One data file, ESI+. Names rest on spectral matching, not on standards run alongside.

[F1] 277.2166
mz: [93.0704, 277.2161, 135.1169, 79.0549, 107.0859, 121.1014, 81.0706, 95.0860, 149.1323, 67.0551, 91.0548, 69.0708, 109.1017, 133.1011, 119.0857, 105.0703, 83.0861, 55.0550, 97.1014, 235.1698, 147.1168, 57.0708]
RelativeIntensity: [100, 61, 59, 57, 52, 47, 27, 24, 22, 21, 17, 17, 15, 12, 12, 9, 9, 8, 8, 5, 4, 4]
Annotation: Ion formula C18H29O2+; adduct and structure open. (p = 1.00). tR 261 s.

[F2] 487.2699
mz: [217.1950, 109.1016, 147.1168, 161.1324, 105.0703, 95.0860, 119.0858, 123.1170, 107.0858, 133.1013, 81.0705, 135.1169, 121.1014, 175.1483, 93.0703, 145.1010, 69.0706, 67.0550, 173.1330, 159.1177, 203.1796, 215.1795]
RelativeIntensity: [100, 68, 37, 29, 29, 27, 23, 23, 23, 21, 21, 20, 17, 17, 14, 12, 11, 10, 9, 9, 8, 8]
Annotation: Ion formula C28H39O7+; adduct and structure open. (p = 0.97). tR 248 s.

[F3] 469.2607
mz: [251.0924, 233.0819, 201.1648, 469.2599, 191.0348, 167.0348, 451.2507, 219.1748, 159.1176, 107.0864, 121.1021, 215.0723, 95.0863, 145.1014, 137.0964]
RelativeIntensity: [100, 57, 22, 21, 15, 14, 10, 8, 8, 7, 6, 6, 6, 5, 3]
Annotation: Ion formula C28H37O6+; adduct and structure open. (p = 0.99). tR 244 s.
Structure candidates for C28H36O6 [M+H]+, most likely first: Eucalyptal C, C=C1CCC(=C(C)C)C2C3Oc4c(C=O)c(O)c(C=O)c(O)c4C(CC(C)C)C3(C)CCC12O, p=8%; C=C1CCC2C(C3C1CC(=O)C3(C)C(CC(C)C)c1c(O)c(C=O)c(O)c(C=O)c1O)C2(C)C, p=4%; C=C1CCC2C(C3Oc4c(C=O)c(O)c(C(=O)CC(C)C)c(O)c4CC3(C)CCC1=O)C2(C)C, p=3%; something else, p=85%

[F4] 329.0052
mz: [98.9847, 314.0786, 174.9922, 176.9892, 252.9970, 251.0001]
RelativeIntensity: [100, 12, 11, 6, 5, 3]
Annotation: Unknown. tR 217 s.

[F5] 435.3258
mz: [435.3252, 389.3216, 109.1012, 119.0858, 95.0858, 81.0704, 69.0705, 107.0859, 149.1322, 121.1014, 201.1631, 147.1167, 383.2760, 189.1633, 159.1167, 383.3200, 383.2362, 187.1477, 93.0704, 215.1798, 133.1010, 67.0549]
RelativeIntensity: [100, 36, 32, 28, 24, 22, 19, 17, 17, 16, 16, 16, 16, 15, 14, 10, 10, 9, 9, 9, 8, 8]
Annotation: Ion formula C30H43O2+; adduct and structure open. (p = 1.00). tR 258 s.

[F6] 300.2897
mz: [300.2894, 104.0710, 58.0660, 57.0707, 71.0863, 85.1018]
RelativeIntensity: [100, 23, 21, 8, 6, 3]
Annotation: Ion formula C18H38NO2+; adduct and structure open. (p = 1.00). tR 257 s.
Structure candidates, most likely first: laurcetium, CCCCCCCCCCCC[N+](C)(C)CC(=O)OCC as [M]+, p=6%; carboxymethyl-dimethyl-tetradecylazanium, CCCCCCCCCCCCCC[N+](C)(C)CC(=O)O as [M+H]+, p=4%; something else, p=90%

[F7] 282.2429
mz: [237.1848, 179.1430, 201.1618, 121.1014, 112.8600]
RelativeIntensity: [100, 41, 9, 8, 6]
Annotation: Ion formula C17H32NO2+; adduct and structure open. (p = 0.97). tR 248 s.

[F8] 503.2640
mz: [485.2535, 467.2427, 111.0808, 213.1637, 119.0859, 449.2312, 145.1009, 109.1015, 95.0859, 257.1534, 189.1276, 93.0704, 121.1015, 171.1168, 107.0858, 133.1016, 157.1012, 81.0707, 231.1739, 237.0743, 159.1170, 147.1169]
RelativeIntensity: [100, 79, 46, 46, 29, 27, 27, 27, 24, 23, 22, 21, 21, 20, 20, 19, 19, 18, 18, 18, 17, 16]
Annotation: Tentative composition C28H39O8+. (p = 0.53). tR 247 s.

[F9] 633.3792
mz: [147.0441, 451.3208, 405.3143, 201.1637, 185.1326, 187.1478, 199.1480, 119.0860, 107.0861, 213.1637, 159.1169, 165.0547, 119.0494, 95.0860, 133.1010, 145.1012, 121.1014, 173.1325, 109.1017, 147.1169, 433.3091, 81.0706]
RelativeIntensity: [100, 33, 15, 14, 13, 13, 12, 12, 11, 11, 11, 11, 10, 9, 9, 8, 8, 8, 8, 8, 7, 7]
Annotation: C39H53O7+; most likely C39H52O7 as [M+H]+. No structure assigned. (p = 0.91). tR 260 s.

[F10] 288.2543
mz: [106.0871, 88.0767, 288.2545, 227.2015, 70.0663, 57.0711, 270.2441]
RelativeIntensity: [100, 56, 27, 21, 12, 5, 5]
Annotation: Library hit: Lauryl diethanolamide; C16H33NO3; [M+H]+; CCCCCCCCCCCC(=O)N(CCO)CCO. The spectrum does not place double bonds or branches. tR 243 s.

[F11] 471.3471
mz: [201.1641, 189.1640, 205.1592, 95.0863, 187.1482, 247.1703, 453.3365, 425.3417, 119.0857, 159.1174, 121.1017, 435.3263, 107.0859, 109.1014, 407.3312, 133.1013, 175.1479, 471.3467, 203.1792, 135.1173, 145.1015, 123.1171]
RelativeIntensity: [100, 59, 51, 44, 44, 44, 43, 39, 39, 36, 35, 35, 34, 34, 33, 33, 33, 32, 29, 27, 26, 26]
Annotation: C30H47O4+; most likely C30H46O4 as [M+H]+. No structure assigned. (p = 0.93). tR 228 s.
Structure candidates for C30H46O4 [M+H]+, most likely first: C=C(C)C1CCC2(C(=O)O)CCC3(C)C(CCC4C5(C)CCC(=O)C(C)(C)C5C(O)CC43C)C12, p=5%; Gypsogenin, CC1(C)CCC2(C(=O)O)CCC3(C)C(=CCC4C5(C)CCC(O)C(C)(C=O)C5CCC43C)C2C1, p=5%; something else, p=90%

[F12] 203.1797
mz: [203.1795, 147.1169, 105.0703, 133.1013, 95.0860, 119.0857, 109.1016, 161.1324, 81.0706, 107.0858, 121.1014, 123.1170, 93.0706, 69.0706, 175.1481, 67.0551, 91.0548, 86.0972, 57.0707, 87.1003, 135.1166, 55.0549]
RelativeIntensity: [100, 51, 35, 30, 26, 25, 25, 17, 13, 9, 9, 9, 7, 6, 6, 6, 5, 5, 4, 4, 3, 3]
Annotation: Ion formula C15H23+; adduct and structure open. (p = 1.00). tR 216 s.

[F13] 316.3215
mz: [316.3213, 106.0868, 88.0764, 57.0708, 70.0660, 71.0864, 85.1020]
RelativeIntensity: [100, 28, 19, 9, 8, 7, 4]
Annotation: Ion formula C19H42NO2+; adduct and structure open. (p = 1.00). tR 246 s.

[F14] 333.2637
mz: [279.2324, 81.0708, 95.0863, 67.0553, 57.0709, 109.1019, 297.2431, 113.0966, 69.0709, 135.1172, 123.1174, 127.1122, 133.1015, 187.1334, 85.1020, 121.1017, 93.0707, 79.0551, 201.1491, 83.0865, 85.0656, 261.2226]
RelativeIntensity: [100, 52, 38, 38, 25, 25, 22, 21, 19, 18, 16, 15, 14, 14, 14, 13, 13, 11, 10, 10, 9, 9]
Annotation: C18H37O5+; most likely C18H36O5 as [M+H]+. No structure assigned. Likely class: Fatty Acyls. (p = 0.97). tR 210 s.
Structure candidates for C18H36O5 [M+H]+, most likely first: CCCCCC(O)C(O)CC(O)CCCCCCCCC(=O)O (in silico), p=5%; 9,10,13-trihydroxystearic acid, CCCCCC(O)CCC(O)C(O)CCCCCCCC(=O)O, p=4%; 9,12,13-trihydroxyoctadecanoic acid, CCCCCC(O)C(O)CCC(O)CCCCCCCC(=O)O (in silico), p=3%; something else, p=88%

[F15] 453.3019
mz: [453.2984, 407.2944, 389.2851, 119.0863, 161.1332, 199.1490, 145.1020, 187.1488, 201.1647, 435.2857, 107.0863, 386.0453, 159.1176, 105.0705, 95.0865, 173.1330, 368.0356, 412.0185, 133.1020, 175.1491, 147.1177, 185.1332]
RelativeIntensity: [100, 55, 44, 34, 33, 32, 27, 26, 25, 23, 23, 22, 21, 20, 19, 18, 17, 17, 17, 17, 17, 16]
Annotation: Ion formula C29H41O4+; adduct and structure open. (p = 1.00). tR 241 s.

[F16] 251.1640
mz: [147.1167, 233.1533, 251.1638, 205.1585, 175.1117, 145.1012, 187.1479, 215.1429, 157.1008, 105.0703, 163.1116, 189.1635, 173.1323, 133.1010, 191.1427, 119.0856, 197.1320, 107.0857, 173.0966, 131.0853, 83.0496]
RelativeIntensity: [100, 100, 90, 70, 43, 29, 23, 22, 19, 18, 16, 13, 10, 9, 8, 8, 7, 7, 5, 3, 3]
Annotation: C15H23O3+; most likely C15H22O3 as [M+H]+. No structure assigned. (p = 0.93). tR 203 s.

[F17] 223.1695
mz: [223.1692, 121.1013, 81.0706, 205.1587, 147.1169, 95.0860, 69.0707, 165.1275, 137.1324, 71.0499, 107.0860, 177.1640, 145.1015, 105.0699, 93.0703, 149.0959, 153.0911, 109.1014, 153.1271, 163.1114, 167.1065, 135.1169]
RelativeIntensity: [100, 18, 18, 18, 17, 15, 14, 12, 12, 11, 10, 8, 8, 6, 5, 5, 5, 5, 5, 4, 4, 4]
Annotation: Ion formula C14H23O2+; adduct and structure open. (p = 1.00). tR 216 s.

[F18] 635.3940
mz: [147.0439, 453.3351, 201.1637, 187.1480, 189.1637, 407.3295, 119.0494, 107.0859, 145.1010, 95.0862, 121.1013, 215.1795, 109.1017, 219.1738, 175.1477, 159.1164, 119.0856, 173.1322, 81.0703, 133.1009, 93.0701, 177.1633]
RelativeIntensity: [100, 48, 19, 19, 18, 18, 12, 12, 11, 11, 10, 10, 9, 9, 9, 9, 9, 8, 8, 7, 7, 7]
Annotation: C39H55O7+; most likely C39H54O7 as [M+H]+. No structure assigned. (p = 0.95). tR 265 s.

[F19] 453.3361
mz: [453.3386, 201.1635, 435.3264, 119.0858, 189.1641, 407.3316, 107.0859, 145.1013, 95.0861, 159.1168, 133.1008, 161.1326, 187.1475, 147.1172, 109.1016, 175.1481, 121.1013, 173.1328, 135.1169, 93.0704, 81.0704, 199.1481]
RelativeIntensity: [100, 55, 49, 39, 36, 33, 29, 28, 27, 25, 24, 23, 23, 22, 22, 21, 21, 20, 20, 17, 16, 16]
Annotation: Ion formula C30H45O3+; adduct and structure open. (p = 1.00). tR 247 s.

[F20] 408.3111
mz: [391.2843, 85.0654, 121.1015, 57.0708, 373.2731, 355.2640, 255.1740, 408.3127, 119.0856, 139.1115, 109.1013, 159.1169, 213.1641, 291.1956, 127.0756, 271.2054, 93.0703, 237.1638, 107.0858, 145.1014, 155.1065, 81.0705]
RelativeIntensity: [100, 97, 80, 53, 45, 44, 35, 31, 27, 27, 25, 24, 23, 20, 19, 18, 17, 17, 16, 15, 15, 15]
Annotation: C24H42NO4+; most likely C24H38O4 as [M+NH4]+. No structure assigned. (p = 0.98). tR 263 s.

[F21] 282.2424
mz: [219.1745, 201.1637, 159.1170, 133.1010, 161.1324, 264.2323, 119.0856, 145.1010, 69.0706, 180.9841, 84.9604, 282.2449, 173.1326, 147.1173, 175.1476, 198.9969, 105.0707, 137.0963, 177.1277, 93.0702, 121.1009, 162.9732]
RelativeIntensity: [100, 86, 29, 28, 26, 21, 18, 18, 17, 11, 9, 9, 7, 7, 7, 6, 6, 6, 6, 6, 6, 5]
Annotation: Ion formula C17H32NO2+; adduct and structure open. (p = 0.96). tR 203 s.

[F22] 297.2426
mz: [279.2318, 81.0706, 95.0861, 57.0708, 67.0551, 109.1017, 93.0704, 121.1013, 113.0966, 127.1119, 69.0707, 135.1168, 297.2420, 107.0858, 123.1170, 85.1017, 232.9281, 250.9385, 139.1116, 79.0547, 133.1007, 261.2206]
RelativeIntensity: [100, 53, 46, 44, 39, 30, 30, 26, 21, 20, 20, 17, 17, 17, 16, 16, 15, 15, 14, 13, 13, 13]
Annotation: Ion formula C18H33O3+; adduct and structure open. (p = 1.00). tR 211 s.

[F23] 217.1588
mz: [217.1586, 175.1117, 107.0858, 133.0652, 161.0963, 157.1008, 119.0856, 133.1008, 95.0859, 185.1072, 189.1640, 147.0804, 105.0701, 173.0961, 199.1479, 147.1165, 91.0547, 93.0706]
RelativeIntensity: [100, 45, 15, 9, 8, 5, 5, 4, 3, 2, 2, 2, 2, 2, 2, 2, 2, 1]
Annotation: Ion formula C15H21O+; adduct and structure open. (p = 1.00). tR 227 s.

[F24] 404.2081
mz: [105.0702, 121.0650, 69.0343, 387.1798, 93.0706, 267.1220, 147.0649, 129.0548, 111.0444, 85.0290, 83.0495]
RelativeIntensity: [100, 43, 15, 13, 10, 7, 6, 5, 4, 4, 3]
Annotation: C22H30NO6+; most likely C22H26O6 as [M+NH4]+. No structure assigned. (p = 0.97). tR 211 s.
Structure candidates for C22H26O6 [M+NH4]+, most likely first: Cc1ccc(C2OC3COC(c4ccc(C)cc4)OC3C(C(O)CO)O2)cc1, p=47%; Cc1ccc(C2OCC(C(O)C(O)C3COC(c4ccc(C)cc4)O3)O2)cc1, p=9%; Cc1ccccc1C1OC2COC(c3ccccc3C)OC2C(C(O)CO)O1, p=4%; Cc1ccc(C2OCC(C3OC(c4ccc(C)cc4)OC3C(O)CO)O2)cc1, p=3%; something else, p=37%

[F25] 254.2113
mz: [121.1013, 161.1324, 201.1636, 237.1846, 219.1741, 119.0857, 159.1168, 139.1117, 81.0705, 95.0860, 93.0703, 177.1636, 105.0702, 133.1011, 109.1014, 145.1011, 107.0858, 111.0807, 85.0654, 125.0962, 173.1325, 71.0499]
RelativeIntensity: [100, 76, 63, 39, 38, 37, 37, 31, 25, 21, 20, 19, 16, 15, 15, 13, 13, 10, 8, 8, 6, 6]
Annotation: Ion formula C15H28NO2+; adduct and structure open. (p = 1.00). tR 229 s.

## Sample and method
Organism: Eucalyptus camaldulensis
MS platform: Q Exactive
Material: leaves
Method: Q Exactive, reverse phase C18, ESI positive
Extract: ethyl acetate (100%)
Project: sdiv ecometabolomics toydataset
